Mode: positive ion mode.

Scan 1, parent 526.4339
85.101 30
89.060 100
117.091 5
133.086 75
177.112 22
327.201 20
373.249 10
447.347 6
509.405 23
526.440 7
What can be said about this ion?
Ion C27H60NO8+, likely [M+NH4]+ of C27H56O8; structure open. Likely class: Organooxygen compounds. Eluted at 5.5 min.
Peak formulas, by exact mass: 509.405 C27H57O8+ | 327.201 C14H31O8+ | 117.091 C6H13O2+ | 85.101 C6H13+
Possible structures for C27H56O8 [M+NH4]+ (probability): CCCCCCCCCCCCCOCCOCCOCCOCCOCCOCCOCCO (19%) | CCCCCCCCCCCC(C)OCCOCCOCCOCCOCCOCCOCCO (in silico) (10%) | not listed (71%)

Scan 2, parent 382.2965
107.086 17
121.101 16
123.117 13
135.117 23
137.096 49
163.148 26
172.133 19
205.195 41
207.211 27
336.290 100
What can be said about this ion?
Composition C22H40NO4+; not identified further. Eluted at 5.5 min.
Peak formulas, by exact mass: 336.290 C21H38NO2+ | 207.211 C15H27+ | 205.195 C15H25+ | 172.133 C9H18NO2+ | 163.148 C12H19+ | 137.096 C9H13O+ | 135.117 C10H15+ | 123.117 C9H15+ | 121.101 C9H13+ | 107.086 C8H11+

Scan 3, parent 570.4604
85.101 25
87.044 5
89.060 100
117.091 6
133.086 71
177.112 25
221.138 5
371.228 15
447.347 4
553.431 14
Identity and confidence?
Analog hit: Polidocanol | CCCCCCCCCCCCOCCOCCOCCOCCOCCOCCOCCOCCOCCO | [M+NH4]+ | delta -30.0106 | -CH2O. So [M+NH4]+ of C29H60O9. The formula is firmer than the structure. Eluted at 5.5 min.
Peak formulas, by exact mass: 553.431 C29H61O9+ | 371.228 C16H35O9+ | 221.138 C10H21O5+ | 177.112 C8H17O4+ | 133.086 C6H13O3+ | 117.091 C6H13O2+ | 89.060 C4H9O2+ | 87.044 C4H7O2+ | 85.101 C6H13+

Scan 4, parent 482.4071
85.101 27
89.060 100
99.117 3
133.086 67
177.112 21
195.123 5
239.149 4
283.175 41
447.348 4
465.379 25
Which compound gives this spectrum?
Ion C25H56NO7+, likely [M+NH4]+ of C25H52O7; structure open. Likely class: Organooxygen compounds. Eluted at 5.5 min.
Peak formulas, by exact mass: 465.379 C25H53O7+ | 283.175 C12H27O7+ | 239.149 C10H23O6+ | 195.123 C8H19O5+ | 85.101 C6H13+
Possible structures for C25H52O7 [M+NH4]+ (probability): CCCCCCCCCCCCCOCCOCCOCCOCCOCCOCCO (30%) | CC(C)CCCCCCCCCCOCCOCCOCCOCCOCCOCCO (9%) | not listed (61%)

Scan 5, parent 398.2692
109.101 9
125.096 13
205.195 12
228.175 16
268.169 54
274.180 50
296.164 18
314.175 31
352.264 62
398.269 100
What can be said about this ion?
Composition C25H36NO3+; not identified further. Eluted at 5.6 min.
Peak formulas, by exact mass: 398.269 C25H36NO3+ precursor | 352.264 C24H34NO+ | 314.175 C19H24NO3+ | 296.164 C19H22NO2+ | 274.180 C17H24NO2+ | 268.169 C18H22NO+ | 228.175 C16H22N+ | 205.195 C15H25+ | 125.096 C8H13O+ | 109.101 C8H13+

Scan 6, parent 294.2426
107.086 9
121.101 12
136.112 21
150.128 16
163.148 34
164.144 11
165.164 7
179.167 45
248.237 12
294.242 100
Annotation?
Composition C18H32NO2+; not identified further. Likely class: Carboxylic acids and derivatives. Eluted at 5.6 min.
Peak formulas, by exact mass: 294.242 C18H32NO2+ precursor | 248.237 C17H30N+ | 165.164 C12H21+ | 164.144 C11H18N+ | 163.148 C12H19+ | 150.128 C10H16N+ | 136.112 C9H14N+ | 121.101 C9H13+ | 107.086 C8H11+

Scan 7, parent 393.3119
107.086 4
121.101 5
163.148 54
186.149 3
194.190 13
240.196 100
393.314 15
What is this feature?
Tentative composition C23H41N2O3+. Eluted at 5.6 min.
Peak formulas, by exact mass: 393.314 C23H41N2O3+ precursor | 240.196 C14H26NO2+ | 194.190 C13H24N+ | 163.148 C12H19+ | 121.101 C9H13+

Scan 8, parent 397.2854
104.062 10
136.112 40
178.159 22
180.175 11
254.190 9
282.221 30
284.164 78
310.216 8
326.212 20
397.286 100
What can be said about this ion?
Composition C25H37N2O2+; not identified further. Eluted at 5.6 min.
Peak formulas, by exact mass: 397.286 C25H37N2O2+ precursor | 326.212 C21H28NO2+ | 310.216 C21H28NO+ | 284.164 C18H22NO2+ | 282.221 C20H28N+ | 254.190 C18H24N+ | 180.175 C12H22N+ | 178.159 C12H20N+ | 136.112 C9H14N+ | 104.062 C8H8+•

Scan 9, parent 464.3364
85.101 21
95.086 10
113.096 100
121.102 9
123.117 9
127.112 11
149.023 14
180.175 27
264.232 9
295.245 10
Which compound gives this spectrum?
Tentative composition C27H46NO5+. Eluted at 5.7 min.
Peak formulas, by exact mass: 264.232 C17H30NO+ | 180.175 C12H22N+ | 149.023 C8H5O3+ | 127.112 C8H15O+ | 123.117 C9H15+ | 121.102 C9H13+ | 113.096 C7H13O+ | 95.086 C7H11+ | 85.101 C6H13+

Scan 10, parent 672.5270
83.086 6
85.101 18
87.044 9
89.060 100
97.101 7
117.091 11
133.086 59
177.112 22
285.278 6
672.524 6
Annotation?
Ion C34H74NO11+, likely [M+NH4]+ of C34H70O11; structure open. Likely class: Organooxygen compounds. Eluted at 5.7 min.
Peak formulas, by exact mass: 672.524 C34H74NO11+ precursor | 285.278 C18H37O2+ | 177.112 C8H17O4+ | 133.086 C6H13O3+ | 117.091 C6H13O2+ | 97.101 C7H13+ | 89.060 C4H9O2+ | 87.044 C4H7O2+ | 85.101 C6H13+ | 83.086 C6H11+
Possible structures for C34H70O11 [M+NH4]+ (probability): CCCCCCCCCCCCCCOCCOCCOCCOCCOCCOCCOCCOCCOCCOCCO (50%) | not listed (50%)

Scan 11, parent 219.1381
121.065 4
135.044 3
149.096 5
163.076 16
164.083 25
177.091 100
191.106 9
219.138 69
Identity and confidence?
Composition C14H19O2+; not identified further. Eluted at 5.7 min.
Peak formulas, by exact mass: 219.138 C14H19O2+ precursor | 191.106 C12H15O2+ | 177.091 C11H13O2+ | 164.083 C10H12O2+• | 163.076 C10H11O2+ | 149.096 C10H13O+ | 121.065 C8H9O+
Possible structures for C14H18O2 [M+H]+ (probability): 2,2,7,7-tetramethyl-3,6-dihydrofuro[3,2-g][1]benzofuran, CC1(C)Cc2ccc3c(c2O1)OC(C)(C)C3 (12%) | 3,8-dimethyl-2,3,4,7,8,9-hexahydropyrano[2,3-g]chromene, CC1COc2cc3c(cc2C1)OCC(C)C3 (5%) | 2,2-dimethyl-7-(2-methylprop-2-enoxy)-3H-1-benzofuran, C=C(C)COc1cccc2c1OC(C)(C)C2 (4%) | not listed (79%)

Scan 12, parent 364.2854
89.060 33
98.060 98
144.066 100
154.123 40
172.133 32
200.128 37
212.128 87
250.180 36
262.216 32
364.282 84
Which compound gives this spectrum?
Not annotated. Eluted at 5.8 min.

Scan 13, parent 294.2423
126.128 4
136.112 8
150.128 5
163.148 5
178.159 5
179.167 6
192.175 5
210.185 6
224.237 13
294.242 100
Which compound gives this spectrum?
Composition C18H32NO2+; not identified further. Eluted at 5.8 min.
Peak formulas, by exact mass: 294.242 C18H32NO2+ precursor | 224.237 C15H30N+ | 210.185 C13H24NO+ | 192.175 C13H22N+ | 178.159 C12H20N+ | 163.148 C12H19+ | 150.128 C10H16N+ | 136.112 C9H14N+ | 126.128 C8H16N+

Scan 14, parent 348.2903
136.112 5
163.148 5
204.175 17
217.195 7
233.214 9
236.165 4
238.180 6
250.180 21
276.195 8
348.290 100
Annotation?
Composition C22H38NO2+; not identified further. Likely class: Carboxylic acids and derivatives. Eluted at 5.8 min.
Peak formulas, by exact mass: 348.290 C22H38NO2+ precursor | 276.195 C17H26NO2+ | 250.180 C15H24NO2+ | 238.180 C14H24NO2+ | 236.165 C14H22NO2+ | 233.214 C16H27N+• | 217.195 C16H25+ | 204.175 C14H22N+ | 163.148 C12H19+ | 136.112 C9H14N+

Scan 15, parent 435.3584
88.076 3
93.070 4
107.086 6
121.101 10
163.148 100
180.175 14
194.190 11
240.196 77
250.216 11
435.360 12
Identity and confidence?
C26H47N2O3+ fits the precursor and fragments; [M+H]+ of C26H46N2O3. Structure not assigned. Eluted at 5.8 min.
Peak formulas, by exact mass: 435.360 C26H47N2O3+ precursor | 250.216 C16H28NO+ | 240.196 C14H26NO2+ | 194.190 C13H24N+ | 180.175 C12H22N+ | 163.148 C12H19+ | 121.101 C9H13+ | 107.086 C8H11+ | 93.070 C7H9+

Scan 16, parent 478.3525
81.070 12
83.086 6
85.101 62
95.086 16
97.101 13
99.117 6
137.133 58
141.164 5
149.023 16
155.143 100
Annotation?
Composition C28H48NO5+; not identified further. Eluted at 5.8 min.
Peak formulas, by exact mass: 155.143 C10H19O+ | 149.023 C8H5O3+ | 141.164 C10H21+ | 137.133 C10H17+ | 99.117 C7H15+ | 97.101 C7H13+ | 95.086 C7H11+ | 85.101 C6H13+ | 83.086 C6H11+ | 81.070 C6H9+

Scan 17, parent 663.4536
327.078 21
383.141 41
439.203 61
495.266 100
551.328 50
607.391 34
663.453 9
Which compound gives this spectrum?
Level 2: Tris(2,4-di-tert-butylphenyl)phosphate | C42H63O4P | [M+H]+ | c1(C(C)(C)C)ccc(OP(=O)(Oc2ccc(C(C)(C)C)cc2C(C)(C)C)Oc2ccc(C(C)(C)C)cc2C(C)(C)C)c(C(C)(C)C)c1 Isomers are not excluded. Belongs to Organic phosphoric acids and derivatives. Eluted at 5.9 min.
Peak formulas, by exact mass: 663.453 C42H64O4P+ precursor | 607.391 C38H56O4P+ | 551.328 C34H48O4P+ | 495.266 C30H40O4P+ | 439.203 C26H32O4P+ | 383.141 C22H24O4P+

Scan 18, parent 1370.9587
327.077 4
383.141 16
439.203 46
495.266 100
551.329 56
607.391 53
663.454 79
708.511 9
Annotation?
No confident match or formula. Eluted at 5.9 min.

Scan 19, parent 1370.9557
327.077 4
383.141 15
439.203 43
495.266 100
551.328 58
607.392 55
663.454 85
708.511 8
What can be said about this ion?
No confident match or formula. Eluted at 5.9 min.

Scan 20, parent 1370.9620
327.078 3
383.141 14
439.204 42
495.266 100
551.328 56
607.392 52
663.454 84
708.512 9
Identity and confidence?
Unassigned. Eluted at 5.9 min.

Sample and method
Sample origin: Amycolatopsis
MS platform: Q-Exactive
Preparation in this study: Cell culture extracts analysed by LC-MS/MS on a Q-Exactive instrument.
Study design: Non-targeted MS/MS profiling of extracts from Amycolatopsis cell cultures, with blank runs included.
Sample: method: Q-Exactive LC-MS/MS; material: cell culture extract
Title: Amycolatopsis Extracts
Tags: Amycolatopsis, LC-MS/MS, extracts
